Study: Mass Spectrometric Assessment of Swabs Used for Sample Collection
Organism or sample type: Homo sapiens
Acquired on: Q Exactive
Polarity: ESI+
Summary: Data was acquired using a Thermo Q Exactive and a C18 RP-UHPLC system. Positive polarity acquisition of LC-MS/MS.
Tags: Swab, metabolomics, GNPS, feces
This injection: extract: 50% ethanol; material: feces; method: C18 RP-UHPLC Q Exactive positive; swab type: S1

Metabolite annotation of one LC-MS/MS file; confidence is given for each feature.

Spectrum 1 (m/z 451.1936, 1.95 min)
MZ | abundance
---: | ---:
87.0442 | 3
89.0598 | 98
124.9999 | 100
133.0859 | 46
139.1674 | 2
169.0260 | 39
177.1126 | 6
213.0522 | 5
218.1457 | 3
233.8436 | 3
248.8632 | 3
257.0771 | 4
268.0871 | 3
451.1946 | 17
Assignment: Likely formula C16H35O12P ([M+H]+, ion C16H36O12P+). Confidence 0.93.
Peak formulas, by exact mass: 89.0598 C4H9O2+ | 124.9999 C2H6O4P+ | 169.0260 C4H10O5P+ | 213.0522 C6H14O6P+ | 451.1946 precursor
Chance of each structure for C16H35O12P [M+H]+: O=P(O)(O)OCCOCCOCCOCCOCCOCCOCCOCCO (in silico): 10% | O=P(O)(OCCOCCOCCOCCO)OCCOCCOCCOCCO (in silico): 6% | none of these: 84%

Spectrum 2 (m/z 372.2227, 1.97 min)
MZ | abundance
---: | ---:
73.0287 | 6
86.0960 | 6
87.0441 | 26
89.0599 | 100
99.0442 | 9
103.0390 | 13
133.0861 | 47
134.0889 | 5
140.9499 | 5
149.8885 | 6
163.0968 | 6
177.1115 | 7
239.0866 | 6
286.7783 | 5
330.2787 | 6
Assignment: Likely formula C15H30O9 ([M+NH4]+, ion C15H34NO9+). Confidence 0.90.
Peak formulas, by exact mass: 73.0287 C3H5O2+ | 87.0441 C4H7O2+ | 89.0599 C4H9O2+ | 99.0442 C5H7O2+ | 103.0390 C4H7O3+ | 163.0968 C7H15O4+
Chance of each structure for C15H30O9 [M+NH4]+: O=C(O)CCOCCOCCOCCOCCOCCOCCO: 23% | COC(=O)COCCOCCOCCOCCOCCOCCO: 10% | none of these: 67%

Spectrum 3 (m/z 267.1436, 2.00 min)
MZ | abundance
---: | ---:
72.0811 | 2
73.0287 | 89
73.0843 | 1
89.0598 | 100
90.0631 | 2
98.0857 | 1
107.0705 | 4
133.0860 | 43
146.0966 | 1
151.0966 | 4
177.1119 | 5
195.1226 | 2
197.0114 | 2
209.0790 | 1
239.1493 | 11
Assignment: The ion is C11H23O7+. Class: Carboxylic acids and derivatives. Confidence 1.00.
Peak formulas, by exact mass: 73.0287 C3H5O2+ | 89.0598 C4H9O2+ | 151.0966 C6H15O4+ | 239.1493 C10H23O6+ (loss of CO)

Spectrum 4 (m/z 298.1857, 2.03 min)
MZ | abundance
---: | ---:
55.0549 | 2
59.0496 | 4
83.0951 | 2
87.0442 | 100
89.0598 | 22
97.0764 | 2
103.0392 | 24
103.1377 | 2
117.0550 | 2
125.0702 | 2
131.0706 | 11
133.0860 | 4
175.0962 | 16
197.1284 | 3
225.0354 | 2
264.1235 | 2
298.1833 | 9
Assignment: Likely formula C12H24O7 ([M+NH4]+, ion C12H28NO7+). Confidence 0.98.
Peak formulas, by exact mass: 87.0442 C4H7O2+ | 89.0598 C4H9O2+ | 103.0392 C4H7O3+ | 131.0706 C6H11O3+ | 298.1833 precursor
Chance of each structure for C12H24O7 [M+NH4]+: O=CCOCCOCCOCCOCCOCCO: 13% | 1,4,7,10,13,16-hexaoxacyclooctadecan-2-ol, OC1COCCOCCOCCOCCOCCO1: 6% | none of these: 81%

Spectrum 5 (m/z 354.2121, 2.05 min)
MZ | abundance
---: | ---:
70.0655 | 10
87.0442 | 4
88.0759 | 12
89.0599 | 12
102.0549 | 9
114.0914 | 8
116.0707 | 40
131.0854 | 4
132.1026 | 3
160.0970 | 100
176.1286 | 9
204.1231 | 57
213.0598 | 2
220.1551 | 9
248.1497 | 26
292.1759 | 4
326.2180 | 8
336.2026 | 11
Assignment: The ion is C15H32NO8+. Confidence 0.97.
Peak formulas, by exact mass: 70.0655 C4H8N+ | 87.0442 C4H7O2+ | 88.0759 C4H10NO+ | 89.0599 C4H9O2+ | 102.0549 C4H8NO2+ | 114.0914 C6H12NO+ | 116.0707 C5H10NO2+ | 131.0854 C10H11+ | 160.0970 C7H14NO3+ | 176.1286 C8H18NO3+ | 204.1231 C9H18NO4+ | 220.1551 C10H22NO4+ | 248.1497 C11H22NO5+ | 326.2180 C14H32NO7+ (loss of CO) | 336.2026 C15H30NO7+ (loss of H2O)

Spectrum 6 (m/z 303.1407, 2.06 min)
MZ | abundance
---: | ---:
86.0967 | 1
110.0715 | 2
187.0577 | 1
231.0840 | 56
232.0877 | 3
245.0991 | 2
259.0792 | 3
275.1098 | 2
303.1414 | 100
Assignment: Likely formula C12H24O7 ([M+Na]+, ion C12H24NaO7+). Another ion of the same compound would help confirm this. Confidence 0.91.
Peak formulas, by exact mass: 231.0840 C8H16NaO6+ (loss of C4H8O) | 259.0792 C9H16NaO7+ (loss of C3H8) | 303.1414 precursor

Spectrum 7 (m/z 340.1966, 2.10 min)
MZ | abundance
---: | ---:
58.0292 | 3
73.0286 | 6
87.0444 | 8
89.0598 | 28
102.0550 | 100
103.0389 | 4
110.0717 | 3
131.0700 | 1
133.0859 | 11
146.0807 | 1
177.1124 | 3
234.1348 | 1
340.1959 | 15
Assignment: Likely formula C14H29NO8 ([M+H]+, ion C14H30NO8+). Class: Carboxylic acids and derivatives. Confidence 0.99.
Peak formulas, by exact mass: 73.0286 C3H5O2+ | 87.0444 C4H7O2+ | 89.0598 C4H9O2+ | 102.0550 C4H8NO2+ | 103.0389 C4H7O3+ | 340.1959 precursor
Chance of each structure for C14H29NO8 [M+H]+: NC(=O)COCCOCCOCCOCCOCCOCCO: 30% | CNC(=O)OCCOCCOCCOCCOCCOCCO: 18% | NCC(=O)OCCOCCOCCOCCOCCOCCO: 17% | none of these: 35%

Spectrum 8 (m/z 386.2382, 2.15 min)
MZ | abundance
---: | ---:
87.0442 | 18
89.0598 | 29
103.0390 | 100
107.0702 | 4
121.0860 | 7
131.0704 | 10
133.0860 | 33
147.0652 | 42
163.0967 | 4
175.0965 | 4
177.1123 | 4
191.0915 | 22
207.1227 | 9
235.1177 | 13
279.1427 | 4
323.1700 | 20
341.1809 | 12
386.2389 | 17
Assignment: Likely formula C16H32O9 ([M+NH4]+, ion C16H36NO9+). Confidence 0.96.
Peak formulas, by exact mass: 87.0442 C4H7O2+ | 89.0598 C4H9O2+ | 103.0390 C4H7O3+ | 121.0860 C5H13O3+ | 131.0704 C6H11O3+ | 147.0652 C6H11O4+ | 191.0915 C8H15O5+ | 207.1227 C9H19O5+ | 323.1700 C14H27O8+ (loss of C2H9NO) | 341.1809 C14H29O9+ (loss of C2H7N) | 386.2389 precursor
Chance of each structure for C16H32O9 [M+NH4]+: CCOC(=O)COCCOCCOCCOCCOCCOCCO: 14% | none of these: 86%

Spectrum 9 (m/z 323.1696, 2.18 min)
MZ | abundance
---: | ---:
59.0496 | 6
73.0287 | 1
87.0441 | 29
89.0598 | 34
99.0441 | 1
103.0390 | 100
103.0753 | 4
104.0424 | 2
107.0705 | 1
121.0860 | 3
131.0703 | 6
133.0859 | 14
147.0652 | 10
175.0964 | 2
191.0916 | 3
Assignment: The ion is C14H27O8+. Confidence 1.00.
Peak formulas, by exact mass: 59.0496 C3H7O+ | 87.0441 C4H7O2+ | 89.0598 C4H9O2+ | 103.0390 C4H7O3+ | 131.0703 C6H11O3+ | 147.0652 C6H11O4+

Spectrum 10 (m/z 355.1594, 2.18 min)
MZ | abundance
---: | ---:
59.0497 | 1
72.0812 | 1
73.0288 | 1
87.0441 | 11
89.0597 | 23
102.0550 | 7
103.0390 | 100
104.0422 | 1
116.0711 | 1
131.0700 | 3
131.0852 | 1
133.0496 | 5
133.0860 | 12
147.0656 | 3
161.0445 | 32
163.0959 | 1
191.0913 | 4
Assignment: Likely formula C14H26O10 ([M+H]+, ion C14H27O10+). Class: Carboxylic acids and derivatives. Confidence 0.99.
Peak formulas, by exact mass: 87.0441 C4H7O2+ | 89.0597 C4H9O2+ | 103.0390 C4H7O3+ | 133.0496 C5H9O4+ | 161.0445 C6H9O5+ | 191.0913 C8H15O5+

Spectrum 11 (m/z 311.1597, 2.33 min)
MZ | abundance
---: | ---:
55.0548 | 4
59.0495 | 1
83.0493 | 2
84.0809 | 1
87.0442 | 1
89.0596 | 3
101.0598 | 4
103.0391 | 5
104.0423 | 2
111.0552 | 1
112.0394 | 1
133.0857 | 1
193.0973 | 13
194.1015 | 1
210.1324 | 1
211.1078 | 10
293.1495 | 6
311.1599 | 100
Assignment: Tentative composition C15H23N2O5+. Confidence 0.64.
Peak formulas, by exact mass: 55.0548 C4H7+ | 59.0495 C3H7O+ | 83.0493 C5H7O+ | 84.0809 C5H10N+ | 87.0442 C4H7O2+ | 89.0596 C4H9O2+ | 101.0598 C5H9O2+ | 103.0391 C4H7O3+ | 111.0552 C5H7N2O+ | 112.0394 C5H6NO2+ | 193.0973 C10H13N2O2+ | 211.1078 C10H15N2O3+ | 293.1495 C15H21N2O4+ (loss of H2O) | 311.1599 precursor

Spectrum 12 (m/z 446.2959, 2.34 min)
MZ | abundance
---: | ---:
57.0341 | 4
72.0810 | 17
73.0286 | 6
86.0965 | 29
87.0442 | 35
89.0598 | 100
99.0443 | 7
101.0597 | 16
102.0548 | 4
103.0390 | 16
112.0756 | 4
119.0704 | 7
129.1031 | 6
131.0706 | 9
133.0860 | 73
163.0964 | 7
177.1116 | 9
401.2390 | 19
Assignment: The ion is C19H44NO10+. Confidence 0.99.
Peak formulas, by exact mass: 57.0341 C3H5O+ | 73.0286 C3H5O2+ | 87.0442 C4H7O2+ | 89.0598 C4H9O2+ | 99.0443 C5H7O2+ | 101.0597 C5H9O2+ | 103.0390 C4H7O3+ | 119.0704 C5H11O3+ | 131.0706 C6H11O3+ | 163.0964 C7H15O4+ | 401.2390 C17H37O10+ (loss of C2H7N)

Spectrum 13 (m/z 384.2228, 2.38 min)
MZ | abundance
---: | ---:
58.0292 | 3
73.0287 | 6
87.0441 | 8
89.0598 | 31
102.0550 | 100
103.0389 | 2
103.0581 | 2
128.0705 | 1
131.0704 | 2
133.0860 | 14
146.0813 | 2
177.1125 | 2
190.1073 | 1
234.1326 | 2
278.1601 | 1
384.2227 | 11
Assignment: The ion is C16H34NO9+. Confidence 0.99.
Peak formulas, by exact mass: 73.0287 C3H5O2+ | 87.0441 C4H7O2+ | 89.0598 C4H9O2+ | 102.0550 C4H8NO2+ | 384.2227 precursor

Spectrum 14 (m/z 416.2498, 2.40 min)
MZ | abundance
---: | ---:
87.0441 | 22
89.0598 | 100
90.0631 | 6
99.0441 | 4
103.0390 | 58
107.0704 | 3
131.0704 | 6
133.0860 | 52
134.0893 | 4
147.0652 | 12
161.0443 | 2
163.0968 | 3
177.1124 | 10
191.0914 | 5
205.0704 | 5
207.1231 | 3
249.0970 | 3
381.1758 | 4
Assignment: Likely formula C17H34O10 ([M+NH4]+, ion C17H38NO10+). Confidence 0.92.
Peak formulas, by exact mass: 87.0441 C4H7O2+ | 89.0598 C4H9O2+ | 99.0441 C5H7O2+ | 103.0390 C4H7O3+ | 131.0704 C6H11O3+ | 147.0652 C6H11O4+ | 191.0914 C8H15O5+ | 205.0704 C8H13O6+
Chance of each structure for C17H34O10 [M+NH4]+: COC(=O)COCCOCCOCCOCCOCCOCCOCCO: 37% | O=C(O)CCOCCOCCOCCOCCOCCOCCOCCO: 7% | none of these: 56%

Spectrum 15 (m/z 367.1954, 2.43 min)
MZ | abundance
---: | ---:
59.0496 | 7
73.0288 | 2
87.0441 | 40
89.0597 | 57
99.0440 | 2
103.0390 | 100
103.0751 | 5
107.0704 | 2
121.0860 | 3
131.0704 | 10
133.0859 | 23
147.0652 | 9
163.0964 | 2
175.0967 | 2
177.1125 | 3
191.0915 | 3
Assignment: Likely formula C16H30O9 ([M+H]+, ion C16H31O9+). Confidence 0.93.
Peak formulas, by exact mass: 59.0496 C3H7O+ | 87.0441 C4H7O2+ | 89.0597 C4H9O2+ | 103.0390 C4H7O3+ | 103.0751 C5H11O2+ | 131.0704 C6H11O3+ | 147.0652 C6H11O4+
Chance of each structure for C16H30O9 [M+H]+: O=C1COCCOCCOCCOCCOCCOCCOCCO1 (in silico): 17% | none of these: 83%

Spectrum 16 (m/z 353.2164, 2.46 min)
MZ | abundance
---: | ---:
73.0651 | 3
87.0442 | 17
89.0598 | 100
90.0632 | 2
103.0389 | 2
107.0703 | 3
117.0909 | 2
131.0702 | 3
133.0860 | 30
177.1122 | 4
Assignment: The ion is C16H33O8+. Confidence 1.00.
Peak formulas, by exact mass: 87.0442 C4H7O2+ | 89.0598 C4H9O2+
Chance of each structure: Octaethylene glycol, OCCOCCOCCOCCOCCOCCOCCOCCO as [M+H-H2O]+: 40% | 1,4,7,10,13,16,19,22-octaoxacyclotetracosane, C1COCCOCCOCCOCCOCCOCCOCCO1 as [M+H]+: 39% | none of these: 21%

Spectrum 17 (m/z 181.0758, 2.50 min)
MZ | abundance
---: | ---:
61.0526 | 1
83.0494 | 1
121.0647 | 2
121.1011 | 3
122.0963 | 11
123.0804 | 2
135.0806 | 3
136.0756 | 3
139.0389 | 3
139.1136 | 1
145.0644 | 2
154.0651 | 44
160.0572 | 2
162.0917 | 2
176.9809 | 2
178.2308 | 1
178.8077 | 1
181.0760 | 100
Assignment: The ion is C12H9N2+. Confidence 0.94.
Peak formulas, by exact mass: 154.0651 C11H8N+ (loss of HCN) | 181.0760 precursor
Chance of each structure for C12H8N2 [M+H]+: Phenazine, c1ccc2nc3ccccc3nc2c1: 38% | 1,10-Phenanthroline, c1cnc2c(c1)ccc1cccnc12: 13% | none of these: 49%

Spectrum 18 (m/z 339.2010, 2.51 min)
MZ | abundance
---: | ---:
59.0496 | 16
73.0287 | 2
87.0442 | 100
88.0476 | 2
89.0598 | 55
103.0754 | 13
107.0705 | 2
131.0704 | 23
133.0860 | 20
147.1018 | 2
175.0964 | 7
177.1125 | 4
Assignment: Likely formula C15H30O8 ([M+H]+, ion C15H31O8+). Confidence 0.92.
Peak formulas, by exact mass: 59.0496 C3H7O+ | 87.0442 C4H7O2+ | 89.0598 C4H9O2+ | 103.0754 C5H11O2+ | 131.0704 C6H11O3+ | 175.0964 C8H15O4+
Chance of each structure for C15H30O8 [M+H]+: COCCOCCOCCOCCOCCOCCC(=O)OC: 32% | none of these: 68%

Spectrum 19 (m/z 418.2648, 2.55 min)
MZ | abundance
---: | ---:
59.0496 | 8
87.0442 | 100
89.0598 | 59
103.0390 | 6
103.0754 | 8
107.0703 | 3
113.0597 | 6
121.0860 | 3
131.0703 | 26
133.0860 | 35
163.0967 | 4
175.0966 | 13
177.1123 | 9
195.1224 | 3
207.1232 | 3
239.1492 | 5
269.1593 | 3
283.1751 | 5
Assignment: Likely formula C17H36O10 ([M+NH4]+, ion C17H40NO10+). Confidence 0.92.
Peak formulas, by exact mass: 59.0496 C3H7O+ | 87.0442 C4H7O2+ | 89.0598 C4H9O2+ | 103.0390 C4H7O3+ | 103.0754 C5H11O2+ | 113.0597 C6H9O2+ | 131.0703 C6H11O3+ | 175.0966 C8H15O4+ | 239.1492 C10H23O6+ | 283.1751 C12H27O7+

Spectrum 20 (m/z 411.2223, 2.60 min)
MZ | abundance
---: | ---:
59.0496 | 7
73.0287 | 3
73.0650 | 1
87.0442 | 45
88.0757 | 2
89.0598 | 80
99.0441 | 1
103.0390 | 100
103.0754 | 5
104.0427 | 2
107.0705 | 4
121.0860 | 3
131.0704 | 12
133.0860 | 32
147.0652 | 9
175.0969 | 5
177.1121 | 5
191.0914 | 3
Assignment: Likely formula C18H34O10 ([M+H]+, ion C18H35O10+). Confidence 0.91.
Peak formulas, by exact mass: 59.0496 C3H7O+ | 87.0442 C4H7O2+ | 89.0598 C4H9O2+ | 103.0390 C4H7O3+ | 103.0754 C5H11O2+ | 131.0704 C6H11O3+ | 147.0652 C6H11O4+ | 175.0969 C8H15O4+
Chance of each structure for C18H34O10 [M+H]+: O=C1COCCOCCOCCOCCOCCOCCOCCOCCO1 (in silico): 15% | none of these: 85%

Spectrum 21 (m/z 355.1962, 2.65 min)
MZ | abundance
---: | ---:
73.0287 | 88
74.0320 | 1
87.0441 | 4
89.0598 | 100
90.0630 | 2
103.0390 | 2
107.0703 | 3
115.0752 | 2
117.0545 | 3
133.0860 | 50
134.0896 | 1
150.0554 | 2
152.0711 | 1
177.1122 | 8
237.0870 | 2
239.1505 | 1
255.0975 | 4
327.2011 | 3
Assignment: Likely formula C15H30O9 ([M+H]+, ion C15H31O9+). Confidence 0.98.
Peak formulas, by exact mass: 73.0287 C3H5O2+ | 87.0441 C4H7O2+ | 89.0598 C4H9O2+
Chance of each structure for C15H30O9 [M+H]+: O=COCCOCCOCCOCCOCCOCCOCCO (in silico): 22% | none of these: 78%

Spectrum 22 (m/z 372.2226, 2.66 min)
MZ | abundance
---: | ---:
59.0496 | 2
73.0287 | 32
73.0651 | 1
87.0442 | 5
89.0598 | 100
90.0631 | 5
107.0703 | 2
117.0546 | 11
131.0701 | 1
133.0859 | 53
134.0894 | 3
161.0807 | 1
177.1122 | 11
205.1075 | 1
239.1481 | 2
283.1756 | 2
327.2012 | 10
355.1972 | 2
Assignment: Likely formula C15H30O9 ([M+NH4]+, ion C15H34NO9+). Confidence 0.98.
Peak formulas, by exact mass: 73.0287 C3H5O2+ | 87.0442 C4H7O2+ | 89.0598 C4H9O2+ | 117.0546 C5H9O3+ | 327.2012 C14H31O8+ (loss of CH3NO)
Chance of each structure for C15H30O9 [M+NH4]+: O=COCCOCCOCCOCCOCCOCCOCCO (in silico): 22% | O=C(O)CCOCCOCCOCCOCCOCCOCCO: 5% | none of these: 73%

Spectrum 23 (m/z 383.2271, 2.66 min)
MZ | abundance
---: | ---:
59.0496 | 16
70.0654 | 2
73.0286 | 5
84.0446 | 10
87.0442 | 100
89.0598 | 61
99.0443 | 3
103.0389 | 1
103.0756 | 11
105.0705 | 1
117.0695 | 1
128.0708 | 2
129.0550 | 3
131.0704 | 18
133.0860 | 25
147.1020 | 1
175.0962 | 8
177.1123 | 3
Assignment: Likely formula C17H34O9 ([M+H]+, ion C17H35O9+). Confidence 0.92.
Peak formulas, by exact mass: 59.0496 C3H7O+ | 73.0286 C3H5O2+ | 87.0442 C4H7O2+ | 89.0598 C4H9O2+ | 103.0756 C5H11O2+ | 131.0704 C6H11O3+ | 175.0962 C8H15O4+
Chance of each structure for C17H34O9 [M+H]+: COCCOCCOCCOCCOCCOCCOCCC(=O)OC: 13% | 2-methoxy-1,4,7,10,13,16,19,22-octaoxacyclotetracosane, COC1COCCOCCOCCOCCOCCOCCOCCO1: 6% | none of these: 81%

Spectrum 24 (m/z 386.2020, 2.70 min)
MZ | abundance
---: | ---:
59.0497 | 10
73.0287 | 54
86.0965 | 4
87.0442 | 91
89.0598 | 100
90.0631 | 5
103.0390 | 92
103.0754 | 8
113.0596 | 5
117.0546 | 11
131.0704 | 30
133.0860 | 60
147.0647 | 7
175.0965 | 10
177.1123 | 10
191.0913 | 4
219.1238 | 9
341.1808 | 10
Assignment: Likely formula C15H28O10 ([M+NH4]+, ion C15H32NO10+). Confidence 0.94.
Peak formulas, by exact mass: 59.0497 C3H7O+ | 73.0287 C3H5O2+ | 87.0442 C4H7O2+ | 89.0598 C4H9O2+ | 103.0390 C4H7O3+ | 103.0754 C5H11O2+ | 113.0596 C6H9O2+ | 117.0546 C5H9O3+ | 131.0704 C6H11O3+ | 147.0647 C6H11O4+ | 175.0965 C8H15O4+ | 191.0913 C8H15O5+ | 219.1238 C10H19O5+ | 341.1808 C14H29O9+ (loss of CH3NO)

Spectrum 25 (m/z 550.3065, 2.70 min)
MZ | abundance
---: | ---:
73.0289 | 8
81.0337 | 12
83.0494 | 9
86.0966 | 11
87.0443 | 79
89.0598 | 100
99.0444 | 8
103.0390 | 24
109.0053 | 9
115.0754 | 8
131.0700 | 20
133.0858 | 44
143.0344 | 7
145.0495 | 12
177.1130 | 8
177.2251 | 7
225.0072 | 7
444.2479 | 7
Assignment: Likely formula C22H44O14 ([M+NH4]+, ion C22H48NO14+). Confidence 0.95.
Peak formulas, by exact mass: 73.0289 C3H5O2+ | 81.0337 C5H5O+ | 83.0494 C5H7O+ | 87.0443 C4H7O2+ | 89.0598 C4H9O2+ | 99.0444 C5H7O2+ | 103.0390 C4H7O3+ | 115.0754 C6H11O2+ | 131.0700 C6H11O3+ | 143.0344 C6H7O4+ | 145.0495 C6H9O4+

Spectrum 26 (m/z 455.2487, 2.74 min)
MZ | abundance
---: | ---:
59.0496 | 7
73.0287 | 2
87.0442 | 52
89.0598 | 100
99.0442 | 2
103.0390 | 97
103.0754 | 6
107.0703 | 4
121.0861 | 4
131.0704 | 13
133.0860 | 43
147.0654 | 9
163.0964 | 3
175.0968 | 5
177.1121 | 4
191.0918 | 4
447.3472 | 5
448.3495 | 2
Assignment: The ion is C20H39O11+. Confidence 0.99.
Peak formulas, by exact mass: 59.0496 C3H7O+ | 87.0442 C4H7O2+ | 89.0598 C4H9O2+ | 103.0390 C4H7O3+ | 103.0754 C5H11O2+ | 131.0704 C6H11O3+ | 147.0654 C6H11O4+ | 175.0968 C8H15O4+
Chance of each structure for C20H38O11 [M+H]+: O=C1COCCOCCOCCOCCOCCOCCOCCOCCOCCO1 (in silico): 13% | COC(=O)CCOCCOCCOCCOCCOCCOCCOCCC(=O)OC: 9% | none of these: 78%

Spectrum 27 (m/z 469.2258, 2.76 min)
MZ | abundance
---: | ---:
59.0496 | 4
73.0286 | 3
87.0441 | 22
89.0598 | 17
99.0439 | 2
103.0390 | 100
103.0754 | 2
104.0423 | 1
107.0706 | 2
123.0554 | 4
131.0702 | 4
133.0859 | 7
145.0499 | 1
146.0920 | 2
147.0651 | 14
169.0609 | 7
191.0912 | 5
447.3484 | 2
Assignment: The ion is C20H37O12+. Confidence 0.94.
Peak formulas, by exact mass: 59.0496 C3H7O+ | 87.0441 C4H7O2+ | 89.0598 C4H9O2+ | 103.0390 C4H7O3+ | 147.0651 C6H11O4+ | 191.0912 C8H15O5+

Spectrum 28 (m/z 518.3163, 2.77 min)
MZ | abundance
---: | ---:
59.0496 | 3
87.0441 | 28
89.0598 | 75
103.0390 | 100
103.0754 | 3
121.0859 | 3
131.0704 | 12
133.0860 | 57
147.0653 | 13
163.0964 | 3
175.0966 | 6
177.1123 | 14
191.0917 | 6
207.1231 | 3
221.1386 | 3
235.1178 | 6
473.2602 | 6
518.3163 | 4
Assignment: Likely formula C22H44O12 ([M+NH4]+, ion C22H48NO12+). Confidence 0.94.
Peak formulas, by exact mass: 87.0441 C4H7O2+ | 89.0598 C4H9O2+ | 103.0390 C4H7O3+ | 131.0704 C6H11O3+ | 147.0653 C6H11O4+ | 175.0966 C8H15O4+ | 191.0917 C8H15O5+ | 235.1178 C10H19O6+ | 473.2602 C20H41O12+ (loss of C2H7N) | 518.3163 precursor
Chance of each structure for C22H44O12 [M+NH4]+: CCOC(=O)COCCOCCOCCOCCOCCOCCOCCOCCOCCO (in silico): 20% | COC(=O)CCOCCOCCOCCOCCOCCOCCOCCOCCOCCO: 3% | none of these: 77%

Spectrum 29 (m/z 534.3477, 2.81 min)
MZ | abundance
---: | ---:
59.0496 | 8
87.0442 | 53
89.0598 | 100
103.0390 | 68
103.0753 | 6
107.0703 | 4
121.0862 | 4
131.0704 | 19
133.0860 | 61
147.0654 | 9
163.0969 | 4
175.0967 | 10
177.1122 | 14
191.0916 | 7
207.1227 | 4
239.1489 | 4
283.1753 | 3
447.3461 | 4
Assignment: Likely formula C23H48O12 ([M+NH4]+, ion C23H52NO12+). Confidence 0.93.
Peak formulas, by exact mass: 59.0496 C3H7O+ | 87.0442 C4H7O2+ | 89.0598 C4H9O2+ | 103.0390 C4H7O3+ | 103.0753 C5H11O2+ | 121.0862 C5H13O3+ | 131.0704 C6H11O3+ | 147.0654 C6H11O4+ | 175.0967 C8H15O4+ | 191.0916 C8H15O5+ | 207.1227 C9H19O5+
Chance of each structure for C23H48O12 [M+NH4]+: COCCOCCOCCOCCOCCOCCOCCOCCOCCOCCOCCO: 43% | CC(O)COCCOCCOCCOCCOCCOCCOCCOCCOCCOCCO: 4% | none of these: 53%
